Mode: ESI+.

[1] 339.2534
85.0650, 50 = C5H9O+
107.0852, 46 = C8H11+
119.0853, 117 = C9H11+
121.1013, 90 = C9H13+
135.1159, 40
145.1002, 89 = C11H13+
147.1169, 116 = C11H15+
159.1167, 294 = C12H15+
161.1328, 182 = C12H17+
177.1644, 50 = C13H21+
201.1644, 633
202.1690, 99
203.0333, 55
219.1748, 1000 = C15H23O+
220.1786, 124
237.1868, 118
321.2438, 117 = C20H33O3+ loss of H2O
339.2548, 309 = precursor
Result: Ion formula C20H35O4+; adduct and structure open. Estimated probability 1.00. Retention 4.2 min.

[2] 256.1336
131.0492, 85 = C9H7O+
161.0580, 23
172.0752, 23 = C11H10NO+ loss of C5H8O
173.0576, 21
176.0707, 44 = C10H10NO2+ loss of C6H8
189.0542, 184
198.0895, 30
200.0695, 22 = C12H10NO2+ loss of C4H8
202.0864, 30 = C12H12NO2+ loss of C4H6
212.0721, 31
217.0500, 50
224.1074, 119 = C15H14NO+ loss of CH4O
225.1122, 25
226.0871, 352 = C14H12NO2+ loss of C2H6
227.0887, 66
229.0496, 150
244.0733, 37
256.1342, 1000 = precursor
Result: Ion formula C16H18NO2+; adduct and structure open. Estimated probability 0.93. Retention 4.2 min.

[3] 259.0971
131.0500, 58 = C9H7O+
161.0608, 40
189.0541, 185 = C11H9O3+ loss of C4H6O
190.0568, 25
201.0548, 72 = C12H9O3+ loss of C3H6O
202.0270, 23
202.0879, 25
203.0338, 27 = C11H7O4+ loss of C4H8
203.0709, 45 = C12H11O3+ loss of C3H4O
205.0503, 93 = C11H9O4+ loss of C4H6
213.0550, 29 = C13H9O3+ loss of C2H6O
217.0510, 72
227.0702, 101 = C14H11O3+ loss of CH4O
229.0492, 300 = C13H9O4+ loss of C2H6
230.0521, 39
243.1001, 36
244.0724, 62 = C14H12O4+•
259.0970, 1000 = precursor
Result: Ion C15H15O4+, likely [M+H]+ of C15H14O4; structure open. Estimated probability 0.89. Retention 4.3 min.
Chance of each structure for C15H14O4 [M+H]+: Xanthoxyletin, COc1c2c(cc3oc(=O)ccc13)OC(C)(C)C=C2 24%; 5-Methoxyseselin, COc1cc2c(c3oc(=O)ccc13)C=CC(C)(C)O2 7%; other 69%

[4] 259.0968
128.0625, 29 = C10H8+•
143.0856, 17 = C11H11+
161.0589, 22 = C10H9O2+ loss of C5H6O2
171.0801, 29 = C12H11O+ loss of C3H4O3
189.0555, 48 = C11H9O3+ loss of C4H6O
190.0255, 37 = C10H6O4+•
199.0753, 35 = C13H11O2+ loss of C2H4O2
201.0547, 27 = C12H9O3+ loss of C3H6O
202.0260, 22 = C11H6O4+•
205.0495, 211 = C11H9O4+ loss of C4H6
206.0522, 23
212.0467, 27 = C13H8O3+•
217.0499, 64 = C12H9O4+ loss of C3H6
227.0698, 88 = C14H11O3+ loss of CH4O
229.0489, 117 = C13H9O4+ loss of C2H6
230.0564, 18
244.0732, 33 = C14H12O4+•
259.0968, 1000 = precursor
Result: Ion formula C15H15O4+; adduct and structure open. Estimated probability 1.00. Retention 4.6 min.

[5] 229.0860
131.0493, 34 = C9H7O+ loss of C5H6O2
147.0446, 27 = C9H7O2+ loss of C5H6O
155.0854, 19 = C12H11+ loss of C2H2O3
159.0434, 42 = C10H7O2+ loss of C4H6O
161.0948, 19
173.0591, 16 = C11H9O2+ loss of C3H4O
173.0941, 14
175.0396, 113 = C10H7O3+ loss of C4H6
185.0592, 18 = C12H9O2+ loss of C2H4O
187.0403, 53
187.0770, 22
189.0554, 24 = C11H9O3+ loss of C3H4
200.0464, 14 = C12H8O3+•
201.0531, 15
211.0742, 27 = C14H11O2+ loss of H2O
213.0548, 69 = C13H9O3+ loss of CH4
214.0629, 50 = C13H10O3+•
229.0862, 1000 = precursor
Result: Ion C14H13O3+, likely [M+H]+ of C14H12O3; structure open. Estimated probability 0.96. Retention 4.8 min.
Chance of each structure for C14H12O3 [M+H]+: Seselin, CC1(C)C=Cc2c(ccc3ccc(=O)oc23)O1 19%; Xanthyletin, CC1(C)C=Cc2cc3ccc(=O)oc3cc2O1 11%; other 70%

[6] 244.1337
131.0499, 25
134.0602, 132 = C8H8NO+
160.0748, 31
187.0393, 21
188.0712, 1000 = C11H10NO2+ loss of C4H8
189.0737, 96
244.1338, 435 = precursor
Result: Ion C15H18NO2+, likely [M+H]+ of C15H17NO2; structure open. Likely class: Quinolines and derivatives. Estimated probability 0.99. Retention 4.8 min.
Chance of each structure for C15H17NO2 [M+H]+: Cn1c(=O)c2c(c3ccccc31)OC(C)(C)CC2 20%; other 80%

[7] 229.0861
128.0612, 16 = C10H8+•
131.0490, 58 = C9H7O+ loss of C5H6O2
147.0433, 18 = C9H7O2+ loss of C5H6O
155.0844, 17
159.0436, 35 = C10H7O2+ loss of C4H6O
170.0691, 15
175.0391, 140 = C10H7O3+ loss of C4H6
176.0415, 19
185.0603, 27 = C12H9O2+ loss of C2H4O
186.0663, 20
187.0390, 56 = C11H7O3+ loss of C3H6
187.0770, 24
189.0545, 132 = C11H9O3+ loss of C3H4
201.0927, 19
211.0769, 24
213.0552, 67 = C13H9O3+ loss of CH4
214.0619, 74 = C13H10O3+•
229.0861, 1000 = precursor
Result: Ion C14H13O3+, likely [M+H]+ of C14H12O3; structure open. Estimated probability 0.95. Retention 4.8 min.
Chance of each structure for C14H12O3 [M+H]+: Seselin, CC1(C)C=Cc2c(ccc3ccc(=O)oc23)O1 19%; Xanthyletin, CC1(C)C=Cc2cc3ccc(=O)oc3cc2O1 11%; other 70%

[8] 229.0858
131.0490, 21 = C9H7O+ loss of C5H6O2
145.0656, 19 = C10H9O+ loss of C4H4O2
147.0434, 24 = C9H7O2+ loss of C5H6O
159.0451, 38
169.0616, 15
175.0394, 105 = C10H7O3+ loss of C4H6
176.0446, 18
185.0592, 38 = C12H9O2+ loss of C2H4O
186.0665, 23 = C12H10O2+•
187.0376, 48
189.0571, 36
201.0571, 23
201.0888, 15
211.0746, 28 = C14H11O2+ loss of H2O
213.0540, 130 = C13H9O3+ loss of CH4
214.0646, 46
215.0666, 14
229.0857, 1000 = precursor
Result: Ion C14H13O3+, likely [M+H]+ of C14H12O3; structure open. Estimated probability 0.95. Retention 4.9 min.
Chance of each structure for C14H12O3 [M+H]+: Seselin, CC1(C)C=Cc2c(ccc3ccc(=O)oc23)O1 19%; Xanthyletin, CC1(C)C=Cc2cc3ccc(=O)oc3cc2O1 11%; other 70%

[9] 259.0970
149.0599, 24 = C9H9O2+
159.0442, 21 = C10H7O2+
161.0598, 23 = C10H9O2+ loss of C5H6O2
188.0453, 23
189.0527, 76
199.0757, 28 = C13H11O2+ loss of C2H4O2
201.0537, 56 = C12H9O3+ loss of C3H6O
205.0490, 149 = C11H9O4+ loss of C4H6
213.0543, 32 = C13H9O3+ loss of C2H6O
217.0486, 56 = C12H9O4+ loss of C3H6
219.0648, 21 = C12H11O4+ loss of C3H4
227.0695, 111 = C14H11O3+ loss of CH4O
229.0497, 264 = C13H9O4+ loss of C2H6
230.0539, 35
241.0863, 39 = C15H13O3+ loss of H2O
243.1031, 23
244.0736, 28 = C14H12O4+•
259.0970, 1000 = precursor
Result: Ion formula C15H15O4+; adduct and structure open. Estimated probability 1.00. Retention 4.9 min.

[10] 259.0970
145.0642, 20 = C10H9O+
173.0607, 35
177.0514, 26
189.0540, 96 = C11H9O3+ loss of C4H6O
201.0547, 62 = C12H9O3+ loss of C3H6O
202.0267, 33 = C11H6O4+•
202.0870, 22
205.0506, 95 = C11H9O4+ loss of C4H6
213.0556, 27 = C13H9O3+ loss of C2H6O
217.0507, 94 = C12H9O4+ loss of C3H6
217.0883, 42
227.0704, 87 = C14H11O3+ loss of CH4O
229.0489, 269 = C13H9O4+ loss of C2H6
229.0875, 19
230.0534, 51
243.0639, 27 = C14H11O4+ loss of CH4
244.0731, 35 = C14H12O4+•
259.0978, 1000 = precursor
Result: Ion formula C15H15O4+; adduct and structure open. Estimated probability 1.00. Retention 4.9 min.

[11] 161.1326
79.0544, 39 = C6H7+ loss of C6H10
81.0699, 124 = C6H9+ loss of C6H8
91.0534, 123 = C7H7+ loss of C5H10
93.0694, 23 = C7H9+ loss of C5H8
95.0869, 27
105.0693, 409 = C8H9+ loss of C4H8
106.0742, 27
107.0837, 30
108.0566, 11
115.0539, 21
119.0856, 253 = C9H11+ loss of C3H6
120.0884, 18
131.0880, 34
132.0927, 28
133.1010, 114 = C10H13+ loss of C2H4
135.1171, 15
145.1003, 25 = C11H13+ loss of CH4
161.1324, 1000 = precursor
Result: Ion formula C12H17+; adduct and structure open. Estimated probability 0.99. Retention 5.0 min.

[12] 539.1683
205.0500, 30
259.0969, 71 = C15H15O4+
261.1080, 43
279.0633, 26
281.0789, 1000 = C15H14NaO4+
282.0826, 153
283.0928, 106 = C15H16NaO4+
299.0905, 179
300.0894, 76
537.1531, 29
Result: Ion formula C30H28NaO8+; adduct and structure open. Estimated probability 0.99. Retention 5.0 min.

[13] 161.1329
81.0138, 12
81.0708, 95 = C6H9+ loss of C6H8
91.0570, 24
93.0693, 17
94.0739, 14
105.0703, 518 = C8H9+ loss of C4H8
106.0739, 27
107.0400, 11
107.0827, 11
118.0829, 13
119.0847, 303 = C9H11+ loss of C3H6
120.0844, 22
131.0833, 15
133.1020, 88 = C10H13+ loss of C2H4
159.1199, 22
161.1328, 1000 = precursor
Result: Ion formula C12H17+; adduct and structure open. Estimated probability 0.99. Retention 5.0 min.

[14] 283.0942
123.0799, 49 = C8H11O+
147.0429, 38
159.0423, 19 = C8H8NaO2+
163.0375, 50
175.0390, 214 = C10H7O3+
189.0528, 56 = C9H10NaO3+ loss of C6H6O
191.0361, 27
199.0759, 23 = C13H11O2+ loss of C2H5NaO2
201.0559, 31
212.0458, 28
213.0556, 31 = C13H9O3+ loss of C2H7NaO
227.0702, 23 = C14H11O3+ loss of CH5NaO
241.0866, 28 = C15H13O3+ loss of H3NaO
243.1002, 133
267.1002, 140
268.1029, 23
273.0605, 18
283.0942, 1000 = precursor
Result: Ion C15H16NaO4+, likely [M+Na]+ of C15H16O4; structure open. Another ion of the same compound would help confirm this. Estimated probability 0.91. Retention 5.1 min.

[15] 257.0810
131.0494, 176 = C9H7O+
144.0822, 73
159.0441, 131 = C10H7O2+ loss of C5H6O2
171.0421, 50
175.0413, 76
177.0536, 78 = C10H9O3+ loss of C5H4O
187.0379, 105 = C11H7O3+ loss of C4H6O
189.0541, 460 = C11H9O3+ loss of C4H4O
190.0626, 72 = C11H10O3+•
201.0557, 104 = C12H9O3+ loss of C3H4O
205.0505, 105 = C11H9O4+ loss of C4H4
215.0699, 87 = C13H11O3+ loss of C2H2O
217.0524, 66
227.0692, 155 = C14H11O3+ loss of CH2O
229.0503, 254 = C13H9O4+ loss of C2H4
229.0863, 203 = C14H13O3+ loss of CO
244.0700, 61
257.0816, 1000 = precursor
Result: Ion formula C15H13O4+; adduct and structure open. Estimated probability 1.00. Retention 5.1 min.

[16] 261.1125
134.0352, 27
144.0800, 43
162.0304, 86
189.0550, 29
190.0253, 144 = C10H6O4+•
205.0498, 1000 = C11H9O4+ loss of C4H8
206.0537, 126
229.0477, 30
230.0563, 39
243.1019, 42 = C15H15O3+ loss of H2O
259.0987, 87
261.1135, 384 = precursor
Result: Ion C15H17O4+, likely [M+H]+ of C15H16O4; structure open. Estimated probability 0.95. Retention 5.1 min.

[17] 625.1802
258.0761, 21
302.1041, 88
322.1416, 116 = C18H21NNaO3+
323.1453, 22
324.0851, 1000
325.0877, 165
326.0904, 21
Result: Ion formula C32H30N2NaO10+; adduct and structure open. Estimated probability 0.98. Retention 5.2 min.

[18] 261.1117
133.0278, 28
150.0306, 66
178.0255, 343 = C9H6O4+•
179.0285, 38
193.0494, 1000 = C10H9O4+ loss of C5H8
194.0525, 115
261.1122, 35 = precursor
Result: Ion C15H17O4+, likely [M+H]+ of C15H16O4; structure open. Estimated probability 0.99. Retention 5.4 min.

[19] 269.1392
91.0554, 50
107.0860, 634 = C8H11+
108.0898, 60
117.0706, 77 = C9H9+
135.0806, 1000 = C9H11O+
136.0848, 144
150.0929, 50
163.0760, 985 = C10H11O2+
164.0768, 78
167.1070, 126 = C10H15O2+
181.1223, 872 = C11H17O2+ loss of C3H4O3
182.1260, 70
191.1060, 115 = C12H15O2+ loss of C2H6O3
195.1027, 128
196.1061, 37
209.1176, 257 = C12H17O3+ loss of C2H4O2
210.1181, 46
241.1453, 163
Result: Ion formula C14H21O5+; adduct and structure open. Estimated probability 1.00. Retention 5.5 min.

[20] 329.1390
187.0384, 21
203.0345, 45 = C11H7O4+
211.0750, 32 = C14H11O2+
215.0340, 127 = C12H7O4+
215.0713, 62 = C13H11O3+
216.0754, 21
229.0858, 42 = C14H13O3+
239.0712, 40 = C15H11O3+ loss of C4H10O2
255.0652, 29 = C15H11O4+ loss of C4H10O
257.0813, 549 = C15H13O4+ loss of C4H8O
258.0844, 69
259.0956, 36 = C15H15O4+ loss of C4H6O
269.0816, 36 = C16H13O4+ loss of C3H8O
271.0984, 31
311.1284, 82 = C19H19O4+ loss of H2O
312.1318, 21
327.1589, 114
329.1396, 1000 = precursor
Result: Ion formula C19H21O5+; adduct and structure open. Estimated probability 1.00. Retention 5.5 min.

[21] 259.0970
161.0586, 37
173.0609, 21
177.0516, 29
189.0542, 90 = C11H9O3+ loss of C4H6O
201.0550, 57 = C12H9O3+ loss of C3H6O
203.0363, 29
203.0708, 28 = C12H11O3+ loss of C3H4O
205.0500, 190 = C11H9O4+ loss of C4H6
213.0557, 24 = C13H9O3+ loss of C2H6O
217.0498, 90 = C12H9O4+ loss of C3H6
218.0557, 22
227.0698, 112 = C14H11O3+ loss of CH4O
228.0746, 25
229.0495, 306 = C13H9O4+ loss of C2H6
230.0517, 34
243.0640, 22 = C14H11O4+ loss of CH4
244.0742, 30
259.0972, 1000 = precursor
Result: Ion formula C15H15O4+; adduct and structure open. Estimated probability 1.00. Retention 5.6 min.

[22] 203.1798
81.0700, 64 = C6H9+
93.0694, 22 = C7H9+
95.0849, 134 = C7H11+
105.0698, 73 = C8H9+ loss of C7H14
107.0854, 92 = C8H11+ loss of C7H12
109.1012, 121 = C8H13+ loss of C7H10
110.1038, 22
119.0856, 85 = C9H11+ loss of C6H12
120.0908, 17
121.1017, 45 = C9H13+ loss of C6H10
123.1178, 28
133.1024, 66
135.1196, 21
147.1173, 165 = C11H15+ loss of C4H8
148.1217, 26
161.1313, 80
175.1499, 36
203.1803, 1000 = precursor
Result: Ion formula C15H23+; adduct and structure open. Estimated probability 1.00. Retention 5.6 min.

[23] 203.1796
81.0700, 65 = C6H9+
91.0539, 33 = C7H7+
93.0682, 44
95.0861, 94 = C7H11+
105.0702, 59 = C8H9+ loss of C7H14
107.0863, 128 = C8H11+ loss of C7H12
108.0894, 14
109.1016, 89 = C8H13+ loss of C7H10
119.0853, 63 = C9H11+ loss of C6H12
121.1005, 52 = C9H13+ loss of C6H10
123.1161, 23 = C9H15+ loss of C6H8
133.1027, 103
147.1160, 139 = C11H15+ loss of C4H8
148.1222, 29
161.1321, 74 = C12H17+ loss of C3H6
162.1356, 18
175.1494, 33
203.1801, 1000 = precursor
Result: Ion formula C15H23+; adduct and structure open. Estimated probability 1.00. Retention 5.6 min.

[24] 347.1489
85.0641, 115 = C5H9O+
147.0433, 25
171.0807, 24
175.0388, 198 = C10H7O3+
176.0424, 23
187.0388, 29
189.0160, 32
191.0356, 30
199.0743, 39
203.0353, 53
203.0708, 59 = C12H11O3+
217.0858, 60 = C13H13O3+
227.0702, 423 = C14H11O3+
228.0775, 53
245.0812, 1000 = C14H13O4+
246.0852, 102
329.1393, 287 = C19H21O5+ loss of H2O
330.1432, 80
Result: Ion C19H23O6+, likely [M+H]+ of C19H22O6; structure open. Likely class: Coumarins and derivatives. Estimated probability 1.00. Retention 5.8 min.
Chance of each structure for C19H22O6 [M+H]+: CC(C)CC(=O)OC1C(O)c2c(ccc3ccc(=O)oc23)OC1(C)C 47%; CCC(C)C(=O)OC1C(O)c2c(ccc3ccc(=O)oc23)OC1(C)C 8%; CC(C)CC(=O)OC1c2c(ccc3ccc(=O)oc23)OC(C)(C)C1O 3%; other 42%

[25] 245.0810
128.0619, 53
131.0484, 22
147.0439, 51 = C9H7O2+ loss of C5H6O2
171.0809, 26 = C12H11O+ loss of C2H2O3
175.0393, 593 = C10H7O3+ loss of C4H6O
176.0420, 87
181.0648, 18
184.0516, 21
187.0406, 20
189.0541, 84 = C11H9O3+ loss of C3H4O
190.0607, 23
199.0755, 25 = C13H11O2+ loss of CH2O2
203.0344, 29 = C11H7O4+ loss of C3H6
203.0735, 37
217.0867, 86 = C13H13O3+ loss of CO
227.0718, 106
228.0740, 21
245.0817, 1000 = precursor
Result: Ion formula C14H13O4+; adduct and structure open. May be an in-source fragment. Estimated probability 1.00. Retention 5.9 min.

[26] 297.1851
121.0665, 76
128.0610, 100
129.0713, 55
147.0828, 66
170.1052, 64
171.1144, 59
175.0393, 111
209.1335, 57 = C16H17+ loss of C4H8O2
211.1119, 76 = C15H15O+ loss of C5H10O
213.0548, 57
226.1348, 123 = C16H18O+•
227.1769, 89
239.1434, 60 = C17H19O+ loss of C3H6O
240.1870, 63
254.1673, 219 = C18H22O+•
269.1895, 679 = C19H25O+ loss of CO
270.1957, 154
297.1841, 1000 = precursor
Result: Ion formula C20H25O2+; adduct and structure open. Estimated probability 0.93. Retention 5.9 min.

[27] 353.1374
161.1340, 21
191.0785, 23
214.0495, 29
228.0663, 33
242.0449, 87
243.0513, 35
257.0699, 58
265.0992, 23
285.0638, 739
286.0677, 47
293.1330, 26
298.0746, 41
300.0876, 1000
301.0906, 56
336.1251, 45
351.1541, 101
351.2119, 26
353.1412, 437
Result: No annotation. Retention 6.0 min.

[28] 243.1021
128.0622, 26
131.0493, 377 = C9H7O+
132.0526, 32
147.0441, 22
159.0442, 94 = C10H7O2+ loss of C5H8O
161.0607, 35
173.0601, 91 = C11H9O2+ loss of C4H6O
175.0396, 134 = C10H7O3+ loss of C5H8
185.0589, 28
187.0398, 103 = C11H7O3+ loss of C4H8
189.0553, 954 = C11H9O3+ loss of C4H6
190.0589, 60
201.0550, 204 = C12H9O3+ loss of C3H6
203.0705, 30
212.0858, 22
213.0552, 48 = C13H9O3+ loss of C2H6
215.0720, 28
243.1024, 1000 = precursor
Result: Ion formula C15H15O3+; adduct and structure open. Estimated probability 1.00. Retention 6.3 min.

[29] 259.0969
161.0594, 13 = C10H9O2+ loss of C5H6O2
177.0545, 12 = C10H9O3+ loss of C5H6O
189.0546, 37 = C11H9O3+ loss of C4H6O
201.0546, 33 = C12H9O3+ loss of C3H6O
202.0268, 11
202.0864, 25
203.0335, 12 = C11H7O4+ loss of C4H8
205.0497, 51 = C11H9O4+ loss of C4H6
213.0568, 15
217.0503, 43 = C12H9O4+ loss of C3H6
227.0696, 38 = C14H11O3+ loss of CH4O
229.0493, 135 = C13H9O4+ loss of C2H6
230.0525, 19
241.0868, 11 = C15H13O3+ loss of H2O
243.0651, 11 = C14H11O4+ loss of CH4
243.1025, 13
244.0735, 26 = C14H12O4+•
259.0971, 1000 = precursor
Result: Ion formula C15H15O4+; adduct and structure open. May be an in-source fragment. Estimated probability 1.00. Retention 6.3 min.

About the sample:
Source: Citrus sinensis
Acquired on: maXis 4G
Preparation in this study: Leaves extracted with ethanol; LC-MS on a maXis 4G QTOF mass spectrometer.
Method: maXis 4G LC-MS
Extract: ethanol
Material: leaf
Dataset: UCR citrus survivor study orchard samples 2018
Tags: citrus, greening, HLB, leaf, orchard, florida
